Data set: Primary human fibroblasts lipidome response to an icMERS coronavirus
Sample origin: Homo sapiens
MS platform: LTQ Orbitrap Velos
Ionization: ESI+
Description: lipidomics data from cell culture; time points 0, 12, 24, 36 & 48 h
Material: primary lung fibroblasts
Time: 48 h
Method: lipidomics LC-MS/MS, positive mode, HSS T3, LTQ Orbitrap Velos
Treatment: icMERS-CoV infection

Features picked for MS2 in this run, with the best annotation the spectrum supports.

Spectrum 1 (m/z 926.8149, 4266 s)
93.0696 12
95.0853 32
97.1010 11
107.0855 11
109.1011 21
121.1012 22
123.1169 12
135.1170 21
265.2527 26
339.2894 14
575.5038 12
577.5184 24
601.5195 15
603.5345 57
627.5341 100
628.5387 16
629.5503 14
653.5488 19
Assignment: Level 3: TG 56:5 | C59H104O6 | [M+NH4]+.
Peak assignments: 653.5488 C43H73O4+ | 629.5503 C41H73O4+ | 627.5341 C41H71O4+ | 603.5345 C39H71O4+ | 601.5195 C39H69O4+ | 577.5184 C37H69O4+ | 575.5038 C37H67O4+ | 339.2894 C21H39O3+ | 265.2527 C18H33O+ | 135.1170 C10H15+ | 123.1169 C9H15+ | 121.1012 C9H13+ | 109.1011 C8H13+ | 107.0855 C8H11+ | 97.1010 C7H13+ | 95.0853 C7H11+ | 93.0696 C7H9+

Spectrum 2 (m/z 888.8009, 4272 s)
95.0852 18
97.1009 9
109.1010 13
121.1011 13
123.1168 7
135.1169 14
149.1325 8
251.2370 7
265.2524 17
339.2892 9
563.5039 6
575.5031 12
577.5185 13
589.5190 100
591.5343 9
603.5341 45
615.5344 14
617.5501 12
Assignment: triacylglycerol; TG 53:3; C56H102O6; [M+NH4]+.
Peak assignments: 617.5501 C40H73O4+ | 615.5344 C40H71O4+ | 603.5341 C39H71O4+ | 591.5343 C38H71O4+ | 589.5190 C38H69O4+ | 577.5185 C37H69O4+ | 575.5031 C37H67O4+ | 563.5039 C36H67O4+ | 339.2892 C21H39O3+ | 265.2524 C18H33O+ | 251.2370 C17H31O+ | 149.1325 C11H17+ | 135.1169 C10H15+ | 123.1168 C9H15+ | 121.1011 C9H13+ | 109.1010 C8H13+ | 97.1009 C7H13+ | 95.0852 C7H11+

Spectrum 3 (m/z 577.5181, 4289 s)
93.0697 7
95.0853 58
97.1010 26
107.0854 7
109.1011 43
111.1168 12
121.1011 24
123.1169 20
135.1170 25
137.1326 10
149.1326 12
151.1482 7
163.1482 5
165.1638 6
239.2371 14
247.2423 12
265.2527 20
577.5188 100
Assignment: Ion formula C37H69O4+; adduct and structure open. Class: Glycerolipids.
Peak assignments: 577.5188 C37H69O4+ precursor | 265.2527 C18H33O+ | 247.2423 C18H31+ | 239.2371 C16H31O+ | 165.1638 C12H21+ | 163.1482 C12H19+ | 151.1482 C11H19+ | 149.1326 C11H17+ | 137.1326 C10H17+ | 135.1170 C10H15+ | 123.1169 C9H15+ | 121.1011 C9H13+ | 111.1168 C8H15+ | 109.1011 C8H13+ | 107.0854 C8H11+ | 97.1010 C7H13+ | 95.0853 C7H11+ | 93.0697 C7H9+

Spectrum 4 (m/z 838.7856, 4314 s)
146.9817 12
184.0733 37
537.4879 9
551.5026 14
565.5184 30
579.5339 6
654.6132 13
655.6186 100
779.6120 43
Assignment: Level 3: TG 49:0 | C52H100O6 | [M+NH4]+.
Peak assignments: 579.5339 C37H71O4+ | 565.5184 C36H69O4+ | 551.5026 C35H67O4+ | 537.4879 C34H65O4+

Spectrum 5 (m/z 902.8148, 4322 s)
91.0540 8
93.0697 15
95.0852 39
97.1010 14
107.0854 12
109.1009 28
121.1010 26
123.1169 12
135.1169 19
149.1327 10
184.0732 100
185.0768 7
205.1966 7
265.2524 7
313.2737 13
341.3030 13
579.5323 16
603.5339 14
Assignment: [M+NH4]+ of C57H104O6. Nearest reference: TG 54:3; the fit is partial.
Peak assignments: 603.5339 C39H71O4+ | 579.5323 C37H71O4+ | 313.2737 C19H37O3+ | 265.2524 C18H33O+ | 184.0732 C9H12O4+• | 149.1327 C11H17+ | 135.1169 C10H15+ | 123.1169 C9H15+ | 121.1010 C9H13+ | 109.1009 C8H13+ | 107.0854 C8H11+ | 97.1010 C7H13+ | 95.0852 C7H11+ | 93.0697 C7H9+ | 91.0540 C7H7+

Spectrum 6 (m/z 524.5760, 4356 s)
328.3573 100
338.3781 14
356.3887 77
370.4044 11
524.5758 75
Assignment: Ion formula C35H74NO+; adduct and structure open. Class: Organonitrogen compounds.
Peak assignments: 524.5758 C35H74NO+ precursor | 370.4044 C24H52NO+ loss of C11H22 | 356.3887 C23H50NO+ loss of C12H24 | 338.3781 C23H48N+ loss of C12H26O | 328.3573 C21H46NO+ loss of C14H28

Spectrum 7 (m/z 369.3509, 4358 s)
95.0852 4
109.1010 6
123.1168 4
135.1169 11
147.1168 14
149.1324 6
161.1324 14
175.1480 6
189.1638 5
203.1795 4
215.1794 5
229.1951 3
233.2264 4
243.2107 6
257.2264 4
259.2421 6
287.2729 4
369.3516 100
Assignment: Ion formula C27H45+; adduct and structure open.
Peak assignments: 369.3516 C27H45+ precursor | 287.2729 C21H35+ loss of C6H10 | 259.2421 C19H31+ loss of C8H14 | 257.2264 C19H29+ loss of C8H16 | 243.2107 C18H27+ loss of C9H18 | 233.2264 C17H29+ loss of C10H16 | 229.1951 C17H25+ loss of C10H20 | 215.1794 C16H23+ loss of C11H22 | 203.1795 C15H23+ loss of C12H22 | 189.1638 C14H21+ loss of C13H24 | 175.1480 C13H19+ loss of C14H26 | 161.1324 C12H17+ | 149.1324 C11H17+ | 147.1168 C11H15+ | 135.1169 C10H15+ | 123.1168 C9H15+ | 109.1010 C8H13+ | 95.0852 C7H11+

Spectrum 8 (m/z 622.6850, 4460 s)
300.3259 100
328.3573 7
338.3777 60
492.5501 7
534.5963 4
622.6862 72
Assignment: Best ion formula, uncertain: C42H88NO+.
Peak assignments: 622.6862 C42H88NO+ precursor | 534.5963 C37H76N+ loss of C5H12O | 492.5501 C34H70N+ loss of C8H18O | 338.3777 C23H48N+ | 328.3573 C21H46NO+ | 300.3259 C19H42NO+

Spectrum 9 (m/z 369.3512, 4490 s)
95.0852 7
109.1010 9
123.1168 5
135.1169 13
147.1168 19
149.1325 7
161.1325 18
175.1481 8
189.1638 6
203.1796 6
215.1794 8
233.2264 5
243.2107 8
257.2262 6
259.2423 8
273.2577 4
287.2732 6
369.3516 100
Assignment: Ion formula C27H45+; adduct and structure open.
Peak assignments: 369.3516 C27H45+ precursor | 287.2732 C21H35+ loss of C6H10 | 273.2577 C20H33+ loss of C7H12 | 259.2423 C19H31+ loss of C8H14 | 257.2262 C19H29+ loss of C8H16 | 243.2107 C18H27+ loss of C9H18 | 233.2264 C17H29+ loss of C10H16 | 215.1794 C16H23+ loss of C11H22 | 203.1796 C15H23+ loss of C12H22 | 189.1638 C14H21+ loss of C13H24 | 175.1481 C13H19+ loss of C14H26 | 161.1325 C12H17+ | 149.1325 C11H17+ | 147.1168 C11H15+ | 135.1169 C10H15+ | 123.1168 C9H15+ | 109.1010 C8H13+ | 95.0852 C7H11+

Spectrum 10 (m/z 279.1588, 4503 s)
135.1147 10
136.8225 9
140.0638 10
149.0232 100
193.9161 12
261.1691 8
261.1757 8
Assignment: Ion C16H23O4+, likely [M+H]+ of C16H22O4; structure open.
Possible structures for C16H22O4 [M+H]+ (probability): Dibutyl phthalate, CCCCOC(=O)c1ccccc1C(=O)OCCCC: 30% | Diisobutyl phthalate, CC(C)COC(=O)c1ccccc1C(=O)OCC(C)C: 6% | Octyl hydrogen phthalate, CCCCCCCCOC(=O)c1ccccc1C(=O)O: 5% | not listed: 59%
Peak assignments: 149.0232 C8H5O3+ loss of C8H18O

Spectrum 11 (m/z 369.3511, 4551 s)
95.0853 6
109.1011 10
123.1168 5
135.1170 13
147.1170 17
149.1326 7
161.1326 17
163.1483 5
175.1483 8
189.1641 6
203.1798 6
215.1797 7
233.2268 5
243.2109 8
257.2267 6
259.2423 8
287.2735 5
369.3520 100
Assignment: Ion formula C27H45+; adduct and structure open.
Peak assignments: 369.3520 C27H45+ precursor | 287.2735 C21H35+ loss of C6H10 | 259.2423 C19H31+ loss of C8H14 | 257.2267 C19H29+ loss of C8H16 | 243.2109 C18H27+ loss of C9H18 | 233.2268 C17H29+ loss of C10H16 | 215.1797 C16H23+ loss of C11H22 | 203.1798 C15H23+ loss of C12H22 | 189.1641 C14H21+ loss of C13H24 | 175.1483 C13H19+ loss of C14H26 | 163.1483 C12H19+ | 161.1326 C12H17+ | 149.1326 C11H17+ | 147.1170 C11H15+ | 135.1170 C10H15+ | 123.1168 C9H15+ | 109.1011 C8H13+ | 95.0853 C7H11+

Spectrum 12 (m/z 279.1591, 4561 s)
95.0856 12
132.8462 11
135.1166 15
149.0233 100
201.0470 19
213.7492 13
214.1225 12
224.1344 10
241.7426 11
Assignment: Ion C16H23O4+, likely [M+H]+ of C16H22O4; structure open.
Possible structures for C16H22O4 [M+H]+ (probability): Dibutyl phthalate, CCCCOC(=O)c1ccccc1C(=O)OCCCC: 35% | not listed: 65%
Peak assignments: 149.0233 C8H5O3+ loss of C8H18O | 135.1166 C10H15+ loss of C6H8O4 | 95.0856 C7H11+ loss of C9H12O4

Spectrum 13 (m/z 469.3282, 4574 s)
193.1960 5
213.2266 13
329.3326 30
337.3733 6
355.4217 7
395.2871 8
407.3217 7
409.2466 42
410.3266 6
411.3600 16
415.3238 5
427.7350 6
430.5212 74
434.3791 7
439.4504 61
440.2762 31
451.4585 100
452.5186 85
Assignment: Unassigned.

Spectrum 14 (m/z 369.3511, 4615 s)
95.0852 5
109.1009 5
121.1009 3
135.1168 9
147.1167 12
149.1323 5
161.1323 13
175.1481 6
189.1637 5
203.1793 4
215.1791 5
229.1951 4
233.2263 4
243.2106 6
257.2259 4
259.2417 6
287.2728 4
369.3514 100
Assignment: Ion formula C27H45+; adduct and structure open. Class: Steroids and steroid derivatives.
Peak assignments: 369.3514 C27H45+ precursor | 287.2728 C21H35+ loss of C6H10 | 259.2417 C19H31+ loss of C8H14 | 257.2259 C19H29+ loss of C8H16 | 243.2106 C18H27+ loss of C9H18 | 233.2263 C17H29+ loss of C10H16 | 229.1951 C17H25+ loss of C10H20 | 215.1791 C16H23+ loss of C11H22 | 203.1793 C15H23+ loss of C12H22 | 189.1637 C14H21+ loss of C13H24 | 175.1481 C13H19+ loss of C14H26 | 161.1323 C12H17+ | 149.1323 C11H17+ | 147.1167 C11H15+ | 135.1168 C10H15+ | 121.1009 C9H13+ | 109.1009 C8H13+ | 95.0852 C7H11+

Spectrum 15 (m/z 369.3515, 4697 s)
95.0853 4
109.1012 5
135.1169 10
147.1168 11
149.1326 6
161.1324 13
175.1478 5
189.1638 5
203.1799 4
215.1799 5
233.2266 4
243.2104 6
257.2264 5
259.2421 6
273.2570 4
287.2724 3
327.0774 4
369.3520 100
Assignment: Ion formula C27H45+; adduct and structure open.
Peak assignments: 369.3520 C27H45+ precursor | 287.2724 C21H35+ loss of C6H10 | 273.2570 C20H33+ loss of C7H12 | 259.2421 C19H31+ loss of C8H14 | 257.2264 C19H29+ loss of C8H16 | 243.2104 C18H27+ loss of C9H18 | 233.2266 C17H29+ loss of C10H16 | 215.1799 C16H23+ loss of C11H22 | 203.1799 C15H23+ loss of C12H22 | 189.1638 C14H21+ loss of C13H24 | 175.1478 C13H19+ loss of C14H26 | 161.1324 C12H17+ | 149.1326 C11H17+ | 147.1168 C11H15+ | 135.1169 C10H15+ | 109.1012 C8H13+ | 95.0853 C7H11+

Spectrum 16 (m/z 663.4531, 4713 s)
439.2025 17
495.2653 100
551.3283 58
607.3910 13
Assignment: Putatively Tris(2,4-di-tert-butylphenyl)phosphate (C42H63O4P, [M+H]+): CC(C)(C)c1ccc(OP(=O)(Oc2ccc(C(C)(C)C)cc2C(C)(C)C)Oc2ccc(C(C)(C)C)cc2C(C)(C)C)c(C(C)(C)C)c1.
Peak assignments: 607.3910 C38H56O4P+ loss of C4H8 | 551.3283 C34H48O4P+ loss of C8H16 | 495.2653 C30H40O4P+ loss of C12H24 | 439.2025 C26H32O4P+

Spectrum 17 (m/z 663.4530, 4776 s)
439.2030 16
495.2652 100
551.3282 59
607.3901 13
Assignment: [M+H]+ of Tris(2,4-di-tert-butylphenyl)phosphate (C42H63O4P); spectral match. C(C)(C)(C)c1cc(C(C)(C)C)ccc1OP(=O)(Oc1ccc(C(C)(C)C)cc1C(C)(C)C)Oc1ccc(C(C)(C)C)cc1C(C)(C)C.
Peak assignments: 607.3901 C38H56O4P+ loss of C4H8 | 551.3282 C34H48O4P+ loss of C8H16 | 495.2652 C30H40O4P+ loss of C12H24 | 439.2030 C26H32O4P+

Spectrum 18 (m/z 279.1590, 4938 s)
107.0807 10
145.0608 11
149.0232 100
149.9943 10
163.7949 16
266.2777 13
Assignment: Ion C16H23O4+, likely [M+H]+ of C16H22O4; structure open.
Possible structures for C16H22O4 [M+H]+ (probability): Octyl hydrogen phthalate, CCCCCCCCOC(=O)c1ccccc1C(=O)O: 33% | Dibutyl phthalate, CCCCOC(=O)c1ccccc1C(=O)OCCCC: 6% | Diisobutyl phthalate, CC(C)COC(=O)c1ccccc1C(=O)OCC(C)C: 6% | 2-Methyl butyl propyl phthalate, CCCOC(=O)c1ccccc1C(=O)OCC(C)CC: 3% | not listed: 52%
Peak assignments: 149.0232 C8H5O3+ loss of C8H18O

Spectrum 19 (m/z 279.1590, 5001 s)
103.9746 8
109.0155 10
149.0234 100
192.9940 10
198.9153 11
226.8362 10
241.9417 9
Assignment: Ion C16H23O4+, likely [M+H]+ of C16H22O4; structure open.
Possible structures for C16H22O4 [M+H]+ (probability): Octyl hydrogen phthalate, CCCCCCCCOC(=O)c1ccccc1C(=O)O: 30% | Dibutyl phthalate, CCCCOC(=O)c1ccccc1C(=O)OCCCC: 6% | Diisobutyl phthalate, CC(C)COC(=O)c1ccccc1C(=O)OCC(C)C: 6% | not listed: 58%
Peak assignments: 149.0234 C8H5O3+ loss of C8H18O

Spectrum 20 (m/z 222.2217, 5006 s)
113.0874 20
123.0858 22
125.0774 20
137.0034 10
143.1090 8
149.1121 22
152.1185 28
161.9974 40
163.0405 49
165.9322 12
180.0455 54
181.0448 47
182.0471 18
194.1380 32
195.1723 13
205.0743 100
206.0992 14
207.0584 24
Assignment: Unknown.

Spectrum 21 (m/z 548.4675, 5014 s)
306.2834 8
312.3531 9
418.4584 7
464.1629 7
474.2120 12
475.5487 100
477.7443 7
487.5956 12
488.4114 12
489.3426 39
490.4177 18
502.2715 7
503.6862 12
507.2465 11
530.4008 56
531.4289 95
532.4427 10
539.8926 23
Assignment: No annotation.

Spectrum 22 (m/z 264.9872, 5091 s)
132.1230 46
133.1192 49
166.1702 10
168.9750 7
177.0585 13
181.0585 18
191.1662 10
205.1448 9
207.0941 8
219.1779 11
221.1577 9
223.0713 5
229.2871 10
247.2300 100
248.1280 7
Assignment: No annotation.

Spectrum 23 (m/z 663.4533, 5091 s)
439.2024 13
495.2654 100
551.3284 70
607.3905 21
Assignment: Tris(2,4-di-tert-butylphenyl)phosphate, C42H63O4P, [M+H]+, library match (level 2). SMILES CC(C)(C)c1ccc(OP(=O)(Oc2ccc(C(C)(C)C)cc2C(C)(C)C)Oc2ccc(C(C)(C)C)cc2C(C)(C)C)c(C(C)(C)C)c1.
Peak assignments: 607.3905 C38H56O4P+ loss of C4H8 | 551.3284 C34H48O4P+ loss of C8H16 | 495.2654 C30H40O4P+ loss of C12H24 | 439.2024 C26H32O4P+

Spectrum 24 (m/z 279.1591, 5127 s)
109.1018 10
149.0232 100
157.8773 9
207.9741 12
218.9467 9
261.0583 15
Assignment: Ion C16H23O4+, likely [M+H]+ of C16H22O4; structure open.
Possible structures for C16H22O4 [M+H]+ (probability): Dibutyl phthalate, CCCCOC(=O)c1ccccc1C(=O)OCCCC: 38% | Diisobutyl phthalate, CC(C)COC(=O)c1ccccc1C(=O)OCC(C)C: 7% | Octyl hydrogen phthalate, CCCCCCCCOC(=O)c1ccccc1C(=O)O: 5% | not listed: 50%
Peak assignments: 149.0232 C8H5O3+ loss of C8H18O | 109.1018 C8H13+ loss of C8H10O4

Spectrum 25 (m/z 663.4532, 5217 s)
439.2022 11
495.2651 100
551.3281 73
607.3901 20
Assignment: Level 2: Tris(2,4-di-tert-butylphenyl)phosphate | C42H63O4P | [M+H]+ | CC(C)(C)c1ccc(OP(=O)(Oc2ccc(C(C)(C)C)cc2C(C)(C)C)Oc2ccc(C(C)(C)C)cc2C(C)(C)C)c(C(C)(C)C)c1.
Peak assignments: 607.3901 C38H56O4P+ loss of C4H8 | 551.3281 C34H48O4P+ loss of C8H16 | 495.2651 C30H40O4P+ loss of C12H24 | 439.2022 C26H32O4P+

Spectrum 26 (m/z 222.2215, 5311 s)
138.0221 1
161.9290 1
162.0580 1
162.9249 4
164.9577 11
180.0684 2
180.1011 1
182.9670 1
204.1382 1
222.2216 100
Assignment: Not annotated.

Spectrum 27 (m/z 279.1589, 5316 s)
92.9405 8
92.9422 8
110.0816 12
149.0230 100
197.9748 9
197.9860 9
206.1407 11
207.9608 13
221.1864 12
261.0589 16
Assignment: Ion C16H23O4+, likely [M+H]+ of C16H22O4; structure open.
Possible structures for C16H22O4 [M+H]+ (probability): Octyl hydrogen phthalate, CCCCCCCCOC(=O)c1ccccc1C(=O)O: 21% | Dibutyl phthalate, CCCCOC(=O)c1ccccc1C(=O)OCCCC: 5% | Diisobutyl phthalate, CC(C)COC(=O)c1ccccc1C(=O)OCC(C)C: 5% | not listed: 69%
Peak assignments: 149.0230 C8H5O3+ loss of C8H18O

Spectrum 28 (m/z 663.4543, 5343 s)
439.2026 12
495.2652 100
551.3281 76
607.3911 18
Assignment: Level 2: Tris(2,4-di-tert-butylphenyl)phosphate | C42H63O4P | [M+H]+ | CC(C)(C)c1ccc(OP(=O)(Oc2ccc(C(C)(C)C)cc2C(C)(C)C)Oc2ccc(C(C)(C)C)cc2C(C)(C)C)c(C(C)(C)C)c1.
Peak assignments: 607.3911 C38H56O4P+ loss of C4H8 | 551.3281 C34H48O4P+ loss of C8H16 | 495.2652 C30H40O4P+ loss of C12H24 | 439.2026 C26H32O4P+

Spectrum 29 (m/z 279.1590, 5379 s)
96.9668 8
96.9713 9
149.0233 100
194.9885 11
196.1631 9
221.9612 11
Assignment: Ion C16H23O4+, likely [M+H]+ of C16H22O4; structure open.
Possible structures for C16H22O4 [M+H]+ (probability): Octyl hydrogen phthalate, CCCCCCCCOC(=O)c1ccccc1C(=O)O: 30% | Diisobutyl phthalate, CC(C)COC(=O)c1ccccc1C(=O)OCC(C)C: 7% | Dibutyl phthalate, CCCCOC(=O)c1ccccc1C(=O)OCCCC: 5% | 2-Methyl butyl propyl phthalate, CCCOC(=O)c1ccccc1C(=O)OCC(C)CC: 3% | not listed: 55%
Peak assignments: 149.0233 C8H5O3+ loss of C8H18O
